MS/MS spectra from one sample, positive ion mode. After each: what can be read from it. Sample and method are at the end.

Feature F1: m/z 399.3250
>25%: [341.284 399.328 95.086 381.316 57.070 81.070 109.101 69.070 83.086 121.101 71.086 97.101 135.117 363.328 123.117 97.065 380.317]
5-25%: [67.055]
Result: Tentative composition C27H43O2+. Estimated probability 0.83. Elutes at 5.8 min.
Peak assignments: 57.070: C4H9+; 67.055: C5H7+; 69.070: C5H9+; 71.086: C5H11+; 81.070: C6H9+; 83.086: C6H11+; 95.086: C7H11+; 97.065: C6H9O+; 97.101: C7H13+; 109.101: C8H13+; 123.117: C9H15+; 135.117: C10H15+; 341.284: C24H37O+; 381.316: C27H41O+; 399.328: precursor

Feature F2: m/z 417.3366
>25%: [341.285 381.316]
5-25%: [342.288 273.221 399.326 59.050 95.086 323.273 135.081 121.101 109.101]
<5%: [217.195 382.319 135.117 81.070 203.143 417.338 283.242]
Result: The ion is C27H45O3+. Estimated probability 1.00. Elutes at 5.8 min.
Peak assignments: 59.050: C3H7O+; 95.086: C7H11+; 109.101: C8H13+; 135.081: C9H11O+; 217.195: C16H25+; 273.221: C19H29O+; 323.273: C24H35+; 341.285: C24H37O+; 381.316: C27H41O+; 399.326: C27H43O2+; 417.338: precursor

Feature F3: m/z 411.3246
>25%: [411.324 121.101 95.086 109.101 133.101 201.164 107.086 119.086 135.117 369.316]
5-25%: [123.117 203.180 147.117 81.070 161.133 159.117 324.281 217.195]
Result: The ion is C28H43O2+. Estimated probability 1.00. Elutes at 5.8 min.
Peak assignments: 81.070: C6H9+; 95.086: C7H11+; 107.086: C8H11+; 109.101: C8H13+; 119.086: C9H11+; 123.117: C9H15+; 133.101: C10H13+; 135.117: C10H15+; 147.117: C11H15+; 159.117: C12H15+; 161.133: C12H17+; 201.164: C15H21+; 203.180: C15H23+; 217.195: C16H25+; 324.281: C24H36+•; 369.316: C26H41O+; 411.324: precursor

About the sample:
Source: Homo sapiens
Acquired on: Q Exactive
Preparation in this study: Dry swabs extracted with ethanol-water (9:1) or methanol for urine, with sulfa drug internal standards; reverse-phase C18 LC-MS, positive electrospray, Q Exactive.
Material: nasal cavity
Clinical group: healthy
Method: C18 positive ESI, Q Exactive
Extract: ethanol-water (9:1)
Study: Amerindians UrbanizationGradient
Accession: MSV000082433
